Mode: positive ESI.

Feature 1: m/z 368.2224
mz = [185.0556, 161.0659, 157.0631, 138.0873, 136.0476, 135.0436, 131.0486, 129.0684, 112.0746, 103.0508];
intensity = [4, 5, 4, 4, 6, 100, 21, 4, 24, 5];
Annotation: The ion is C23H30NO3+. Likely class: Benzodioxoles. It comes off at 701 s.
Peak assignments: 112.0746: C6H10NO+; 131.0486: C9H7O+; 135.0436: C8H7O2+

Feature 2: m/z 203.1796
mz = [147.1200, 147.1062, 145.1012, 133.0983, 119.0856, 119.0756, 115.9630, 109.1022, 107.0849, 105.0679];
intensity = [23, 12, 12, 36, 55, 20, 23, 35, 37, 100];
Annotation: The ion is C15H23+. It comes off at 704 s.
Peak assignments: 105.0679: C8H9+ loss of C7H14; 107.0849: C8H11+ loss of C7H12; 119.0856: C9H11+ loss of C6H12; 145.1012: C11H13+ loss of C4H10

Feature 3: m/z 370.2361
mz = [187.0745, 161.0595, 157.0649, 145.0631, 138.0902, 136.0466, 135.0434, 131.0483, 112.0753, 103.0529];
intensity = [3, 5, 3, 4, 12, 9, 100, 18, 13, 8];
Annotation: Likely formula C23H31NO3 ([M+H]+, ion C23H32NO3+). It comes off at 719 s.
Chance of each structure for C23H31NO3 [M+H]+: O=C(CCC=CCCCCC=Cc1ccc2c(c1)OCO2)N1CCCCC1 (in silico) (15%); not listed (85%)
Peak assignments: 103.0529: C8H7+; 112.0753: C6H10NO+; 131.0483: C9H7O+; 135.0434: C8H7O2+; 138.0902: C8H12NO+; 161.0595: C10H9O2+

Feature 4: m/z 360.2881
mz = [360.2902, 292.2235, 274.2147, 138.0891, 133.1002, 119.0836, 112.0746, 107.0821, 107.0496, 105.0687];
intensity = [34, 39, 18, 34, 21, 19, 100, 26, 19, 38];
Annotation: The ion is C23H38NO2+. It comes off at 722 s.
Peak assignments: 105.0687: C8H9+; 107.0496: C7H7O+; 112.0746: C6H10NO+; 119.0836: C9H11+; 133.1002: C10H13+; 138.0891: C8H12NO+; 274.2147: C18H28NO+ loss of C5H10O; 292.2235: C18H30NO2+ loss of C5H8; 360.2902: precursor

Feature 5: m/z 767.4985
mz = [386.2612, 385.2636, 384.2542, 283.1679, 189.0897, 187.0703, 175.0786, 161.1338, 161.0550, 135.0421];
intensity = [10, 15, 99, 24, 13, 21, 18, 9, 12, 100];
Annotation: The ion is C48H67N2O6+. Likely class: Benzodioxoles. It comes off at 734 s.
Peak assignments: 135.0421: C8H7O2+; 161.0550: C5H9N2O4+; 187.0703: C7H11N2O4+; 189.0897: C12H13O2+; 283.1679: C19H23O2+; 385.2636: C27H33N2+

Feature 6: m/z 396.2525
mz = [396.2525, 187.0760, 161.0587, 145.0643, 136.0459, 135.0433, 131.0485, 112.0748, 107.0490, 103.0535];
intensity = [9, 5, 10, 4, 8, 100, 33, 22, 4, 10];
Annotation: C25H33NO3, seen as [M+H]+. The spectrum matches Piperchabamide c, C1CCCCN1C(=O)C=CC=CCCCCCCC=Cc1ccc2c(c1)OCO2 (MSI level 2). Chain isomers are possible. Class: Benzodioxoles. It comes off at 772 s.
Peak assignments: 103.0535: C8H7+; 107.0490: C7H7O+; 112.0748: C6H10NO+; 131.0485: C9H7O+; 135.0433: C8H7O2+; 145.0643: C10H9O+; 161.0587: C10H9O2+; 396.2525: precursor

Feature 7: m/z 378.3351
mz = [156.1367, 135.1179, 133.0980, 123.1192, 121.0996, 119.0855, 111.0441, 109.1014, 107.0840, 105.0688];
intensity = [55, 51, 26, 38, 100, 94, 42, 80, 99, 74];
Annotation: The ion is C24H44NO2+. It comes off at 810 s.
Peak assignments: 105.0688: C8H9+; 107.0840: C8H11+; 109.1014: C8H13+; 111.0441: C6H7O2+; 119.0855: C9H11+; 121.0996: C9H13+; 156.1367: C9H18NO+

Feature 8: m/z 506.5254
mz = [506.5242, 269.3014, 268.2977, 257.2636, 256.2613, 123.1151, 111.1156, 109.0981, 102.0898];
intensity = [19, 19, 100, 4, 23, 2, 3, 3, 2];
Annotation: The ion is C34H68NO+. Likely class: Fatty Acyls. It comes off at 896 s.
Peak assignments: 256.2613: C16H34NO+; 268.2977: C18H38N+; 506.5242: precursor

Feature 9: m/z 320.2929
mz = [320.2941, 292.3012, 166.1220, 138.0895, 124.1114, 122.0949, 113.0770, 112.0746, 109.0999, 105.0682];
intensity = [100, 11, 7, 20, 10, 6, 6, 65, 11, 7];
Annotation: Ion formula probably C21H38NO+. It comes off at 907 s.
Peak assignments: 105.0682: C8H9+; 109.0999: C8H13+; 112.0746: C6H10NO+; 122.0949: C8H12N+; 124.1114: C8H14N+; 138.0895: C8H12NO+; 166.1220: C10H16NO+; 320.2941: precursor

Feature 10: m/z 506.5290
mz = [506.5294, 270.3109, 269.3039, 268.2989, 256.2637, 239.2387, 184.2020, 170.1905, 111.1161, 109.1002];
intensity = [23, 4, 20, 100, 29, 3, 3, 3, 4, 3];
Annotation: The ion is C34H68NO+. It comes off at 919 s.
Peak assignments: 111.1161: C8H15+; 256.2637: C16H34NO+; 268.2989: C18H38N+; 506.5294: precursor

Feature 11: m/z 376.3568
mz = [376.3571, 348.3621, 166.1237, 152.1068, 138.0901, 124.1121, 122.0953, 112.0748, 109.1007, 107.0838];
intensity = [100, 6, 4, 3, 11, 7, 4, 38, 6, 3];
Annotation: The ion is C25H46NO+. It comes off at 1069 s.
Peak assignments: 107.0838: C8H11+; 109.1007: C8H13+; 112.0748: C6H10NO+; 122.0953: C8H12N+; 124.1121: C8H14N+; 138.0901: C8H12NO+; 152.1068: C9H14NO+; 348.3621: C24H46N+ loss of CO; 376.3571: precursor

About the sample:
Mass spectrometer: Xevo G2 Q-Tof
Sample metadata: method: positive ion mode, Xevo G2 Q-TOF, C18 LC-MS/MS; extract: methanol extract; material: plant
Study: LC-MS/MS data from 337 Medicinal Plants listed in Korean Pharmacopeia
